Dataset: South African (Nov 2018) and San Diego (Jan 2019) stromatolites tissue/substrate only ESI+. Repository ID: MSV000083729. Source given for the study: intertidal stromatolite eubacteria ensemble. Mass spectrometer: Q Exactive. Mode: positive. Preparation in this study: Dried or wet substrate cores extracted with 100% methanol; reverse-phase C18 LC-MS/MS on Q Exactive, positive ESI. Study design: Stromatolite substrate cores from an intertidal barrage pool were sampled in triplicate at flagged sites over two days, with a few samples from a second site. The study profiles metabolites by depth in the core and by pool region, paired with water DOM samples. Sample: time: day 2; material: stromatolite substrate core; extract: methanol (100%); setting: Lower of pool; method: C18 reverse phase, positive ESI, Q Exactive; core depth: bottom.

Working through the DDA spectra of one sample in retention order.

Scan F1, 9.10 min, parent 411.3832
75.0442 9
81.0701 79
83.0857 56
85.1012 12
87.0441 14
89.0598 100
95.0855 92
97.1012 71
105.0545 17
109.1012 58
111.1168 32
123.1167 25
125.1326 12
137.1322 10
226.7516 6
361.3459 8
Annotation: Composition C26H51O3+; not identified further.
Peaks:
75.0442 = C3H7O2+
81.0701 = C6H9+
83.0857 = C6H11+
85.1012 = C6H13+
87.0441 = C4H7O2+
95.0855 = C7H11+
97.1012 = C7H13+
105.0545 = C4H9O3+
109.1012 = C8H13+
111.1168 = C8H15+
123.1167 = C9H15+
125.1326 = C9H17+
137.1322 = C10H17+
361.3459 = C25H45O+ (loss of CH6O2)

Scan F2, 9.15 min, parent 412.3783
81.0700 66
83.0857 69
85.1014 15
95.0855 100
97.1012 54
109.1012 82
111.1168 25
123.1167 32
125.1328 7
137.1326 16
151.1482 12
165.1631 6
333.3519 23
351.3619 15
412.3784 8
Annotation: Composition C25H50NO3+; not identified further. Class: Fatty Acyls.
Peaks:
81.0700 = C6H9+
83.0857 = C6H11+
85.1014 = C6H13+
95.0855 = C7H11+
97.1012 = C7H13+
109.1012 = C8H13+
111.1168 = C8H15+
123.1167 = C9H15+
125.1328 = C9H17+
137.1326 = C10H17+
151.1482 = C11H19+
165.1631 = C12H21+
333.3519 = C24H45+ (loss of CH5NO3)
351.3619 = C24H47O+ (loss of CH3NO2)
412.3784 = precursor

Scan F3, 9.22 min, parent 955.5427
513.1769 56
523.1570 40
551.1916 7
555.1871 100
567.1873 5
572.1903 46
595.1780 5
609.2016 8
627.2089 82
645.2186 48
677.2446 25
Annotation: No annotation.

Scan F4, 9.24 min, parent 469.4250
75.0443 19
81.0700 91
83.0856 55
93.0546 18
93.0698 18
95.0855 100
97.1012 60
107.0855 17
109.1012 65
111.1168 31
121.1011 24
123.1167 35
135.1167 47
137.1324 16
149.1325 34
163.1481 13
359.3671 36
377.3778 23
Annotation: Composition C29H57O4+; not identified further. Class: Glycerolipids.
Peaks:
75.0443 = C3H7O2+
81.0700 = C6H9+
83.0856 = C6H11+
93.0546 = C3H9O3+
93.0698 = C7H9+
95.0855 = C7H11+
97.1012 = C7H13+
107.0855 = C8H11+
109.1012 = C8H13+
111.1168 = C8H15+
123.1167 = C9H15+
135.1167 = C10H15+
137.1324 = C10H17+
149.1325 = C11H17+
163.1481 = C12H19+
359.3671 = C26H47+ (loss of C3H10O4)
377.3778 = C26H49O+ (loss of C3H8O3)

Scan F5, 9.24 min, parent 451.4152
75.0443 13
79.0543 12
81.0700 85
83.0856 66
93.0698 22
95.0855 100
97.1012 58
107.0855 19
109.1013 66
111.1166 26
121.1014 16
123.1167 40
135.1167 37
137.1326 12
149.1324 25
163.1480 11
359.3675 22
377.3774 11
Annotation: Composition C29H55O3+; not identified further. Class: Glycerolipids.
Peaks:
75.0443 = C3H7O2+
79.0543 = C6H7+
81.0700 = C6H9+
83.0856 = C6H11+
93.0698 = C7H9+
95.0855 = C7H11+
97.1012 = C7H13+
107.0855 = C8H11+
109.1013 = C8H13+
111.1166 = C8H15+
123.1167 = C9H15+
135.1167 = C10H15+
137.1326 = C10H17+
149.1324 = C11H17+
163.1480 = C12H19+
359.3675 = C26H47+ (loss of C3H8O3)
377.3774 = C26H49O+ (loss of C3H6O2)

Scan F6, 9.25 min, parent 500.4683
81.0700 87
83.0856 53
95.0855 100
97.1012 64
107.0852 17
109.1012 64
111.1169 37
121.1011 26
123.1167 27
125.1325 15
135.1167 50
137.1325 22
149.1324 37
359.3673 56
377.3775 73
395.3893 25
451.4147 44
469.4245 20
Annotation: Ion C30H62NO4+, likely [M+NH4]+ of C30H58O4; structure open. Class: Glycerolipids.
Peaks:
81.0700 = C6H9+
83.0856 = C6H11+
95.0855 = C7H11+
97.1012 = C7H13+
107.0852 = C8H11+
109.1012 = C8H13+
111.1169 = C8H15+
123.1167 = C9H15+
125.1325 = C9H17+
135.1167 = C10H15+
137.1325 = C10H17+
149.1324 = C11H17+
395.3893 = C26H51O2+ (loss of C4H11NO2)
451.4147 = C29H55O3+ (loss of CH7NO)
469.4245 = C29H57O4+ (loss of CH5N)

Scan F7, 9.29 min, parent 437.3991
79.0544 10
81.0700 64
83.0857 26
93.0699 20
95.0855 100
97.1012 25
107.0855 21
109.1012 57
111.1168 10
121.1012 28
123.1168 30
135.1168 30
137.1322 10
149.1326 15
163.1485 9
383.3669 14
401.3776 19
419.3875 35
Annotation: Composition C28H53O3+; not identified further.
Peaks:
79.0544 = C6H7+
81.0700 = C6H9+
83.0857 = C6H11+
93.0699 = C7H9+
95.0855 = C7H11+
97.1012 = C7H13+
107.0855 = C8H11+
109.1012 = C8H13+
111.1168 = C8H15+
123.1168 = C9H15+
135.1168 = C10H15+
137.1322 = C10H17+
149.1326 = C11H17+
163.1485 = C12H19+
383.3669 = C28H47+ (loss of 3 H2O)
401.3776 = C28H49O+ (loss of 2 H2O)
419.3875 = C28H51O2+ (loss of H2O)

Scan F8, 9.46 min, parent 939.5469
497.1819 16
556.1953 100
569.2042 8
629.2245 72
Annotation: Unassigned.

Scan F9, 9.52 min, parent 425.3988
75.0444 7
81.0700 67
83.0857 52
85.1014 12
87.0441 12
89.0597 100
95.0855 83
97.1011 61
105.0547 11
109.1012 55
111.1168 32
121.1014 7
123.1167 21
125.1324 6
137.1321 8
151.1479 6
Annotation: Composition C27H53O3+; not identified further.
Peaks:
75.0444 = C3H7O2+
81.0700 = C6H9+
83.0857 = C6H11+
85.1014 = C6H13+
87.0441 = C4H7O2+
95.0855 = C7H11+
97.1011 = C7H13+
105.0547 = C4H9O3+
109.1012 = C8H13+
111.1168 = C8H15+
123.1167 = C9H15+
125.1324 = C9H17+
137.1321 = C10H17+
151.1479 = C11H19+

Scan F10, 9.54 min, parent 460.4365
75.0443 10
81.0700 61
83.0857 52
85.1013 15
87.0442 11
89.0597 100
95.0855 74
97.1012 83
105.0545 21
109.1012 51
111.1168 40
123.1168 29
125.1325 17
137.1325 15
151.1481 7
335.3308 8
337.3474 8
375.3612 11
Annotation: Ion C27H58NO4+, likely [M+NH4]+ of C27H54O4; structure open.
Peaks:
75.0443 = C3H7O2+
81.0700 = C6H9+
83.0857 = C6H11+
85.1013 = C6H13+
87.0442 = C4H7O2+
95.0855 = C7H11+
97.1012 = C7H13+
105.0545 = C4H9O3+
109.1012 = C8H13+
111.1168 = C8H15+
123.1168 = C9H15+
125.1325 = C9H17+
137.1325 = C10H17+
151.1481 = C11H19+
375.3612 = C26H47O+ (loss of CH11NO3)

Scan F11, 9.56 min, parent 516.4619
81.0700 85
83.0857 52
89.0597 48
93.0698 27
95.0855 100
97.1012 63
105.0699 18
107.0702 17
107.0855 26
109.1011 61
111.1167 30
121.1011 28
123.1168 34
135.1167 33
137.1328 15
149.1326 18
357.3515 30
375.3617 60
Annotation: Ion C30H62NO5+, likely [M+NH4]+ of C30H58O5; structure open.
Peaks:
81.0700 = C6H9+
83.0857 = C6H11+
93.0698 = C7H9+
95.0855 = C7H11+
97.1012 = C7H13+
105.0699 = C8H9+
107.0702 = C4H11O3+
107.0855 = C8H11+
109.1011 = C8H13+
111.1167 = C8H15+
123.1168 = C9H15+
135.1167 = C10H15+
137.1328 = C10H17+
149.1326 = C11H17+

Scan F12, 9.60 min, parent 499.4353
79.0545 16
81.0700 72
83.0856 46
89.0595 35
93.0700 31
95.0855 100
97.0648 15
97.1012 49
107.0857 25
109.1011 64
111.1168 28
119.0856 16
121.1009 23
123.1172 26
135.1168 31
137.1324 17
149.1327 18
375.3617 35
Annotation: Tentative composition C30H59O5+.
Peaks:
79.0545 = C6H7+
81.0700 = C6H9+
83.0856 = C6H11+
93.0700 = C7H9+
95.0855 = C7H11+
97.0648 = C6H9O+
97.1012 = C7H13+
107.0857 = C8H11+
109.1011 = C8H13+
111.1168 = C8H15+
119.0856 = C9H11+
123.1172 = C9H15+
135.1168 = C10H15+
137.1324 = C10H17+
149.1327 = C11H17+

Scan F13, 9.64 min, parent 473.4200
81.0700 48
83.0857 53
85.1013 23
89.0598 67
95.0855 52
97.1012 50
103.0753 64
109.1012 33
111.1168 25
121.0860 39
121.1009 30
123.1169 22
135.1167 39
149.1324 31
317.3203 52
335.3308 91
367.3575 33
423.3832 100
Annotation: Composition C28H57O5+; not identified further. This ion alone may not settle the call.
Peaks:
81.0700 = C6H9+
83.0857 = C6H11+
85.1013 = C6H13+
95.0855 = C7H11+
97.1012 = C7H13+
103.0753 = C5H11O2+
109.1012 = C8H13+
111.1168 = C8H15+
123.1169 = C9H15+
135.1167 = C10H15+
149.1324 = C11H17+
367.3575 = C24H47O2+ (loss of C4H10O3)
423.3832 = C27H51O3+ (loss of CH6O2)

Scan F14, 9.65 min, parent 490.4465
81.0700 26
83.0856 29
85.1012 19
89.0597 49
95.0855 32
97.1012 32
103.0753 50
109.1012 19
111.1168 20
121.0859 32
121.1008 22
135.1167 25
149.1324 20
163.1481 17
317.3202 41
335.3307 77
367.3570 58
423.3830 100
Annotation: Ion C28H60NO5+, likely [M+NH4]+ of C28H56O5; structure open.
Peaks:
81.0700 = C6H9+
83.0856 = C6H11+
85.1012 = C6H13+
95.0855 = C7H11+
97.1012 = C7H13+
103.0753 = C5H11O2+
109.1012 = C8H13+
111.1168 = C8H15+
135.1167 = C10H15+
149.1324 = C11H17+
163.1481 = C12H19+
423.3830 = C27H51O3+ (loss of CH9NO2)

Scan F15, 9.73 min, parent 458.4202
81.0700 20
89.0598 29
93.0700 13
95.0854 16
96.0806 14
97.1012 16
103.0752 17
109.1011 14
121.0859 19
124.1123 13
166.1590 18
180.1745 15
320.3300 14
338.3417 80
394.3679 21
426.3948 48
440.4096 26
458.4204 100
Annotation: Ion C27H56NO4+, likely [M+H]+ of C27H55NO4; structure open.
Peaks:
81.0700 = C6H9+
93.0700 = C7H9+
95.0854 = C7H11+
96.0806 = C6H10N+
97.1012 = C7H13+
103.0752 = C5H11O2+
109.1011 = C8H13+
124.1123 = C8H14N+
166.1590 = C11H20N+
180.1745 = C12H22N+
338.3417 = C22H44NO+ (loss of C5H12O3)
394.3679 = C25H48NO2+ (loss of C2H8O2)
426.3948 = C26H52NO3+ (loss of CH4O)
440.4096 = C27H54NO3+ (loss of H2O)
458.4204 = precursor

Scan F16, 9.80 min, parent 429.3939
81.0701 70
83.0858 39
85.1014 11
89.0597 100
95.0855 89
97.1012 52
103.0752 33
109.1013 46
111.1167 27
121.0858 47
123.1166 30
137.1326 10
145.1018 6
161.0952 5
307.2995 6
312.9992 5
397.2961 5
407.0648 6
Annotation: Ion C26H53O4+, likely [M+H]+ of C26H52O4; structure open.
Peaks:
81.0701 = C6H9+
83.0858 = C6H11+
85.1014 = C6H13+
95.0855 = C7H11+
97.1012 = C7H13+
103.0752 = C5H11O2+
109.1013 = C8H13+
111.1167 = C8H15+
123.1166 = C9H15+
137.1326 = C10H17+
145.1018 = C11H13+
Possible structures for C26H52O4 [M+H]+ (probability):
3-[(Z,2R)-2-methoxydocos-4-enoxy]propane-1,2-diol, CCCCCCCCCCCCCCCCCC=CCC(COCC(O)CO)OC 0.10
CC(=CCCOCC(CO)(CO)CO)CCCC(C)CCCC(C)CCCC(C)C 0.10
CCCCCCCCCCCCCCCCCCC=CCC(O)COCC(O)CO (in silico) 0.04
none of these 0.76

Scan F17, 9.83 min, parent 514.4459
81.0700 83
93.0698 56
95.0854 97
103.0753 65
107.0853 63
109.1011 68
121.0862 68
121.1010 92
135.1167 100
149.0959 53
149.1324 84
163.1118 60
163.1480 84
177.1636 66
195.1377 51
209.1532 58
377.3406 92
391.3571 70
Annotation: Level 4: C30H60NO5+.
Peaks:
81.0700 = C6H9+
93.0698 = C7H9+
95.0854 = C7H11+
103.0753 = C5H11O2+
107.0853 = C8H11+
109.1011 = C8H13+
135.1167 = C10H15+
149.0959 = C10H13O+
149.1324 = C11H17+
163.1118 = C11H15O+
163.1480 = C12H19+
177.1636 = C13H21+
195.1377 = C12H19O2+
209.1532 = C13H21O2+

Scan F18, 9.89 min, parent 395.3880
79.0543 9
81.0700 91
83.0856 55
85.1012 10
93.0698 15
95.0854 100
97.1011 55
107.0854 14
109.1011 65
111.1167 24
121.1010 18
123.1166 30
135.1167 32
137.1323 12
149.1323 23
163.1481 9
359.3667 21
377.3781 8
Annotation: Composition C26H51O2+; not identified further.
Peaks:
79.0543 = C6H7+
81.0700 = C6H9+
83.0856 = C6H11+
85.1012 = C6H13+
93.0698 = C7H9+
95.0854 = C7H11+
97.1011 = C7H13+
107.0854 = C8H11+
109.1011 = C8H13+
111.1167 = C8H15+
123.1166 = C9H15+
135.1167 = C10H15+
137.1323 = C10H17+
149.1323 = C11H17+
163.1481 = C12H19+
359.3667 = C26H47+ (loss of 2 H2O)
377.3781 = C26H49O+ (loss of H2O)

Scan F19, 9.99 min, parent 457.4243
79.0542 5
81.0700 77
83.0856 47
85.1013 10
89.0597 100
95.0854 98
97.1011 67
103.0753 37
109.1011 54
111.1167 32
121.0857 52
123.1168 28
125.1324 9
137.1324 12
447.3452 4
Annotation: Tentative composition C28H57O4+.
Peaks:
79.0542 = C6H7+
81.0700 = C6H9+
83.0856 = C6H11+
85.1013 = C6H13+
95.0854 = C7H11+
97.1011 = C7H13+
103.0753 = C5H11O2+
109.1011 = C8H13+
111.1167 = C8H15+
123.1168 = C9H15+
125.1324 = C9H17+
137.1324 = C10H17+

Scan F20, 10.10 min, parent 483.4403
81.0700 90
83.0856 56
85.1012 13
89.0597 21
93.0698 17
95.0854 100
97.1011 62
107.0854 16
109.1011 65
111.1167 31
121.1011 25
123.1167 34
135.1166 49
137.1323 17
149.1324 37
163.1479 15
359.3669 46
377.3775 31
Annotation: Ion C30H59O4+, likely [M+H]+ of C30H58O4; structure open. Class: Glycerolipids.
Peaks:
81.0700 = C6H9+
83.0856 = C6H11+
85.1012 = C6H13+
93.0698 = C7H9+
95.0854 = C7H11+
97.1011 = C7H13+
107.0854 = C8H11+
109.1011 = C8H13+
111.1167 = C8H15+
123.1167 = C9H15+
135.1166 = C10H15+
137.1323 = C10H17+
149.1324 = C11H17+
163.1479 = C12H19+
377.3775 = C26H49O+ (loss of C4H10O3)

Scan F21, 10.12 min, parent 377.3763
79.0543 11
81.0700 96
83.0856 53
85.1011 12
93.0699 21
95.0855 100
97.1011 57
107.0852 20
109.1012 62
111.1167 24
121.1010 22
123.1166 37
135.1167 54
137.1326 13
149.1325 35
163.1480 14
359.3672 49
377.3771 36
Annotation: Tentative composition C26H49O+. This ion alone may not settle the call. Possibly an in-source product of F20.
Peaks:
79.0543 = C6H7+
81.0700 = C6H9+
83.0856 = C6H11+
85.1011 = C6H13+
93.0699 = C7H9+
95.0855 = C7H11+
97.1011 = C7H13+
107.0852 = C8H11+
109.1012 = C8H13+
111.1167 = C8H15+
123.1166 = C9H15+
135.1167 = C10H15+
137.1326 = C10H17+
149.1325 = C11H17+
163.1480 = C12H19+
359.3672 = C26H47+ (loss of H2O)
377.3771 = precursor

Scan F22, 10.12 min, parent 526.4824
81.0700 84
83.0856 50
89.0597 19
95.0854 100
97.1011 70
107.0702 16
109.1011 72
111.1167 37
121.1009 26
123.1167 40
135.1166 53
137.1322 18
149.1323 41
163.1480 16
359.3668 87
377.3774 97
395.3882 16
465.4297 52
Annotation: Composition C32H64NO4+; not identified further.
Peaks:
81.0700 = C6H9+
83.0856 = C6H11+
95.0854 = C7H11+
97.1011 = C7H13+
107.0702 = C4H11O3+
109.1011 = C8H13+
111.1167 = C8H15+
123.1167 = C9H15+
135.1166 = C10H15+
137.1322 = C10H17+
149.1323 = C11H17+
163.1480 = C12H19+
377.3774 = C26H49O+ (loss of C6H15NO3)
395.3882 = C26H51O2+ (loss of C6H13NO2)
465.4297 = C30H57O3+ (loss of C2H7NO)

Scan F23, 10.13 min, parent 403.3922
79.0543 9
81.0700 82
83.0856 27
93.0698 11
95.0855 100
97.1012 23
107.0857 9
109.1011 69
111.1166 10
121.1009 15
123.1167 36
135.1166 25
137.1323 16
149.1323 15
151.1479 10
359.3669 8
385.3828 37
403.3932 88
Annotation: Composition C28H51O+; not identified further.
Peaks:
79.0543 = C6H7+
81.0700 = C6H9+
83.0856 = C6H11+
93.0698 = C7H9+
95.0855 = C7H11+
97.1012 = C7H13+
107.0857 = C8H11+
109.1011 = C8H13+
111.1166 = C8H15+
123.1167 = C9H15+
135.1166 = C10H15+
137.1323 = C10H17+
149.1323 = C11H17+
151.1479 = C11H19+
359.3669 = C26H47+ (loss of C2H4O)
385.3828 = C28H49+ (loss of H2O)
403.3932 = precursor

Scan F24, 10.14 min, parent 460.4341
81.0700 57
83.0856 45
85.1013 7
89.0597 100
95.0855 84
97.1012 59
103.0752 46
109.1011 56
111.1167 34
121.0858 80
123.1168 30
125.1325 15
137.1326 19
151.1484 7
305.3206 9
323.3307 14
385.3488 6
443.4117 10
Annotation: Ion C27H58NO4+, likely [M+NH4]+ of C27H54O4; structure open.
Peaks:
81.0700 = C6H9+
83.0856 = C6H11+
85.1013 = C6H13+
95.0855 = C7H11+
97.1012 = C7H13+
103.0752 = C5H11O2+
109.1011 = C8H13+
111.1167 = C8H15+
123.1168 = C9H15+
125.1325 = C9H17+
137.1326 = C10H17+
151.1484 = C11H19+

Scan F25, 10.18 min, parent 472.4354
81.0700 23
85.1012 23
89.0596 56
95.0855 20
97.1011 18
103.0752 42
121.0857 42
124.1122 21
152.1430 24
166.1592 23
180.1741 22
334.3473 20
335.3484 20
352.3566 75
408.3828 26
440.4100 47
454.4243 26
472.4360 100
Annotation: Composition C28H58NO4+; not identified further. Class: Glycerolipids.
Peaks:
81.0700 = C6H9+
85.1012 = C6H13+
95.0855 = C7H11+
97.1011 = C7H13+
103.0752 = C5H11O2+
124.1122 = C8H14N+
152.1430 = C10H18N+
166.1592 = C11H20N+
180.1741 = C12H22N+
352.3566 = C23H46NO+ (loss of C5H12O3)
408.3828 = C26H50NO2+ (loss of C2H8O2)
440.4100 = C27H54NO3+ (loss of CH4O)
454.4243 = C28H56NO3+ (loss of H2O)
472.4360 = precursor

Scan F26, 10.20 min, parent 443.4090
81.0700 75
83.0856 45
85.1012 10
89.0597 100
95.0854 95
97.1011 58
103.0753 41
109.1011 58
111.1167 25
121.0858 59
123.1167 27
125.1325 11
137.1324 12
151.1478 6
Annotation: Ion C27H55O4+, likely [M+H]+ of C27H54O4; structure open.
Peaks:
81.0700 = C6H9+
83.0856 = C6H11+
85.1012 = C6H13+
95.0854 = C7H11+
97.1011 = C7H13+
103.0753 = C5H11O2+
109.1011 = C8H13+
111.1167 = C8H15+
123.1167 = C9H15+
125.1325 = C9H17+
137.1324 = C10H17+
151.1478 = C11H19+

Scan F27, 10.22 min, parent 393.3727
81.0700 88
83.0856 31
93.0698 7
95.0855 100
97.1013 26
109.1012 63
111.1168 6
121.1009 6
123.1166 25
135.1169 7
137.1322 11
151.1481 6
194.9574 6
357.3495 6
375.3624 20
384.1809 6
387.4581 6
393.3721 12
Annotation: Composition C26H49O2+; not identified further.
Peaks:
81.0700 = C6H9+
83.0856 = C6H11+
93.0698 = C7H9+
95.0855 = C7H11+
97.1013 = C7H13+
109.1012 = C8H13+
111.1168 = C8H15+
123.1166 = C9H15+
135.1169 = C10H15+
137.1322 = C10H17+
151.1481 = C11H19+
375.3624 = C26H47O+ (loss of H2O)
393.3721 = precursor

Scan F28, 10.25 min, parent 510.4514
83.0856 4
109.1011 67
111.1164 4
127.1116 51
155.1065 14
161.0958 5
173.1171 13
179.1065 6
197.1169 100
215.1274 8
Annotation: Formula only (level 4): ion C31H60NO4+; adduct uncertain.
Peaks:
83.0856 = C6H11+
109.1011 = C8H13+
111.1164 = C8H15+
127.1116 = C8H15O+
155.1065 = C9H15O2+
161.0958 = C11H13O+
173.1171 = C9H17O3+
179.1065 = C11H15O2+
197.1169 = C11H17O3+
215.1274 = C11H19O4+

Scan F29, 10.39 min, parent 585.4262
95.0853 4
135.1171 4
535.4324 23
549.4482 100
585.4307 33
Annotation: Unknown.
